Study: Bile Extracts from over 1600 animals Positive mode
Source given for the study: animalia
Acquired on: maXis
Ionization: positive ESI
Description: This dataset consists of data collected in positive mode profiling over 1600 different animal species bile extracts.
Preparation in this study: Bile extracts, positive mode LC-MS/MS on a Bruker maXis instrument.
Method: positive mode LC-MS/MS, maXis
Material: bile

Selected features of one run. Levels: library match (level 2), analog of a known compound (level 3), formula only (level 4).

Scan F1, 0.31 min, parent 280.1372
#1 216.123[100] C10H18NO4+ loss of CH2O2 + H2O
#2 198.111[37] C10H16NO3+ loss of CH6O4
#3 244.115[30]
#4 262.126[16] C11H20NO6+ loss of H2O
#5 161.072[14]
#6 217.123[9]
#7 143.054[8]
#8 180.101[8] C10H14NO2+
#9 114.089[7] C6H12NO+
#10 154.086[7] C8H12NO2+
#11 221.015[7]
#12 196.098[6]
#13 150.093[6]
#14 234.137[5]
#15 199.121[5]
#16 102.090[4] C5H12NO+
#17 130.082[4]
#18 196.065[4]
#19 97.028[4]
#20 161.037[4]
#21 162.073[4]
#22 126.091[4]
#23 263.136[3]
#24 127.033[3]
#25 144.069[3]
#26 112.035[3]
ID: C11H22NO7+; most likely C11H21NO7 as [M+H]+. No structure assigned. Class: Carboxylic acids and derivatives. (p = 0.96).
Candidates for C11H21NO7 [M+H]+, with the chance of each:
  CC(C)C(NCC(=O)C(O)C(O)C(O)CO)C(=O)O (0.22)
  N-(1-Deoxy-1-fructosyl)valine, CC(C)C(NCC1(O)OC(CO)C(O)C1O)C(=O)O (0.20)
  N-(1-deoxy-fructopyranos-1-yl)-valine betaine, CC(C)C(NCC1(O)OCC(O)C(O)C1O)C(=O)O (0.19)
  CC(C)C(NC(C=O)C(O)C(O)C(O)CO)C(=O)O (0.08)
  other (0.31)

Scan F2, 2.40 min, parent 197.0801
#1 151.040[100] C8H7O3+ loss of C2H6O
#2 140.047[44]
#3 125.021[18]
#4 152.045[9]
#5 97.029[8] C5H5O2+
#6 108.020[7]
#7 110.037[4]
#8 149.062[4]
#9 181.052[4]
#10 141.056[3]
ID: C10H13O4+; most likely C10H12O4 as [M+H]+. No structure assigned. (p = 0.95).
Candidates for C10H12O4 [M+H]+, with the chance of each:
  beta-Hydroxypropiovanillone, COc1cc(C(=O)CCO)ccc1O (0.04)
  3',5'-Dimethoxy-4'-hydroxyacetophenone, COc1cc(C(C)=O)cc(OC)c1O (0.04)
  Ethyl vanillate, CCOC(=O)c1ccc(O)c(OC)c1 (0.03)
  other (0.89)

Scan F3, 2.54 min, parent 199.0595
#1 140.047[100]
#2 125.023[52] C6H5O3+ loss of C3H6O2
#3 141.050[11]
#4 95.049[9]
#5 97.027[8]
#6 181.050[8] C9H9O4+ loss of H2O
#7 110.040[4]
#8 126.028[4]
#9 108.023[3]
#10 111.045[3]
ID: Formula C9H10O5, ion [M+H]+. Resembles Syringic acid (COc1cc(C(=O)O)cc(OC)c1O) but not peak for peak; possibly an isomer. (Benzenoids / Benzene and substituted derivatives)

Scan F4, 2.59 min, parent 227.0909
#1 181.050[100] C9H9O4+ loss of C2H6O
#2 140.045[21]
#3 182.052[12]
#4 142.028[8]
#5 138.031[7]
#6 181.081[6]
#7 171.074[4]
#8 110.038[4]
#9 123.009[4]
#10 183.058[3]
#11 125.058[3]
#12 123.043[3]
ID: C11H15O5+; most likely C11H14O5 as [M+H]+. No structure assigned. Class: Organooxygen compounds. (p = 0.93).
Candidates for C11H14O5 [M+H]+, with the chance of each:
  COc1cc(C(=O)CCO)cc(OC)c1O (0.49)
  3-hydroxy-1-(3-hydroxy-4,5-dimethoxyphenyl)propan-1-one, COc1cc(C(=O)CCO)cc(O)c1OC (0.04)
  other (0.47)

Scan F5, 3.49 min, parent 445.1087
#1 220.034[100]
#2 231.062[30] C11H12NaO4+
#3 445.106[28] C20H22NaO10+ precursor
#4 217.048[23]
#5 221.039[11]
#6 176.045[11]
#7 280.058[9]
#8 232.065[9]
#9 249.100[8]
#10 248.067[7]
#11 231.006[7]
#12 247.064[6] C6H15O10+
#13 235.048[6]
#14 181.048[5]
#15 238.046[5]
#16 193.053[4]
#17 219.065[4] C12H11O4+
#18 401.081[4]
#19 232.043[4]
#20 167.064[3]
#21 149.020[3]
#22 331.122[3]
#23 415.092[3]
#24 207.144[3]
ID: C20H22NaO10+; most likely C20H22O10 as [M+Na]+. No structure assigned. Another ion of the same compound would help confirm this. (p = 0.91)

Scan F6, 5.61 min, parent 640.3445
#1 337.270[100] C21H37O3+
#2 188.091[54] C8H14NO4+
#3 556.303[26] C28H47NO8P+ loss of CH8O4
#4 323.183[25] C18H27O5+
#5 338.278[25] C17H41NO3P+
#6 337.099[23]
#7 538.290[15] C28H45NO7P+
#8 220.039[14]
#9 122.062[13]
#10 206.102[13] C8H16NO5+
#11 294.075[12]
#12 557.302[12] C25H50O11P+ loss of C4H5NO
#13 152.072[9]
#14 189.095[8]
#15 170.079[8] C8H12NO3+
#16 324.190[8] C14H31NO5P+
#17 140.070[7] C7H10NO2+
#18 325.199[7] C18H29O5+
#19 276.064[6]
#20 149.058[5] C9H9O2+
#21 338.112[5]
#22 339.271[5]
#23 313.277[4]
#24 185.085[4]
#25 324.082[4]
#26 184.077[4]
#27 290.037[4]
#28 326.063[4]
#29 106.066[3]
#30 539.268[3]
#31 207.105[3]
#32 337.166[3]
#33 206.080[3]
#34 109.097[3]
ID: C29H55NO12P+; most likely C29H54NO12P as [M+H]+. No structure assigned. Class: Glycerophospholipids. (p = 0.94).
Candidates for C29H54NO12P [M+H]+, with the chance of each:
  CCCCCC=CCC=CCCCCCCCC(=O)OCC(O)COP(=O)(O)OCCNCC1(O)OCC(O)C(O)C1O (0.44)
  CCCCCC=CCC=CCCCCCCCC(=O)OC(CO)COP(=O)(O)OCCNCC1(O)OCC(O)C(O)C1O (0.27)
  Hexosyl LPE 18:2, CCCCCC=CCC=CCCCCCCCC(=O)OC(CO)COP(=O)(O)OCCNC1OC(CO)C(O)C(O)C1O (0.06)
  other (0.23)

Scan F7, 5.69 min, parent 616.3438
#1 313.272[100] C19H37O3+
#2 188.091[53] C8H14NO4+
#3 314.275[23]
#4 532.300[20] C26H47NO8P+ loss of CH8O4
#5 152.070[11] C8H10NO2+
#6 514.294[10] C26H45NO7P+
#7 140.070[9] C7H10NO2+
#8 206.102[9] C8H16NO5+
#9 294.073[8]
#10 220.036[8] C7H11NO5P+
#11 122.058[7] C7H8NO+
#12 170.081[6] C8H12NO3+
#13 533.301[5]
#14 189.096[5]
#15 106.065[4]
#16 515.288[4]
ID: C27H55NO12P+; most likely C27H54NO12P as [M+H]+. No structure assigned. Class: Glycerophospholipids. (p = 0.91).
Candidates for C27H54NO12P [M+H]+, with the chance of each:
  CCCCCCCCCCCCCCCC(=O)OCC(O)COP(=O)(O)OCCNCC1(O)OCC(O)C(O)C1O (0.41)
  CCCCCCCCCCCCCCCC(=O)OC(CO)COP(=O)(O)OCCNCC1(O)OCC(O)C(O)C1O (0.13)
  other (0.46)

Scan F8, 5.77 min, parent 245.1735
#1 125.095[100] C8H13O+
#2 97.101[54] C7H13+
#3 107.085[33] C8H11+
#4 203.126[24] C10H19O4+ loss of C3H6
#5 135.081[14]
#6 153.090[8]
#7 98.104[6]
#8 126.098[6]
#9 189.110[5] C9H17O4+ loss of C4H8
#10 185.119[5]
#11 108.087[5]
#12 143.070[5] C7H11O3+
#13 117.070[5] C9H9+
#14 204.132[4]
#15 105.069[3]
ID: C13H25O4+; most likely C13H24O4 as [M+H]+. No structure assigned. (p = 0.84).
Candidates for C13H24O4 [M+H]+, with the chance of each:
  9-butoxy-9-oxononanoic acid, CCCCOC(=O)CCCCCCCC(=O)O (in silico) (0.05)
  1-O-methyl 9-O-propyl nonanedioate, CCCOC(=O)CCCCCCCC(=O)OC (0.05)
  Diethyl azelate, CCOC(=O)CCCCCCCC(=O)OCC (0.03)
  other (0.87)

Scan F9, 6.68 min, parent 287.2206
#1 139.110[100] C9H15O+
#2 203.127[96] C10H19O4+ loss of C6H12
#3 121.100[40] C9H13+
#4 185.116[33] C10H17O3+
#5 111.119[15]
#6 204.126[13]
#7 95.083[11]
#8 149.097[10] C10H13O+
#9 97.065[10] C6H9O+
#10 167.106[7]
#11 97.101[7] C7H13+
#12 107.085[7] C8H11+
#13 122.107[6]
#14 140.111[6]
#15 97.048[5]
#16 97.088[5]
#17 131.087[5]
#18 98.107[4]
#19 115.074[4] C6H11O2+
#20 115.113[4]
#21 139.061[4]
#22 203.071[4]
#23 109.086[3]
ID: C16H31O4+; most likely C16H30O4 as [M+H]+. No structure assigned. Class: Fatty Acyls. (p = 0.94).
Candidates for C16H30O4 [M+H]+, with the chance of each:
  Diisopropyl sebacate, CC(C)OC(=O)CCCCCCCCC(=O)OC(C)C (0.30)
  other (0.70)
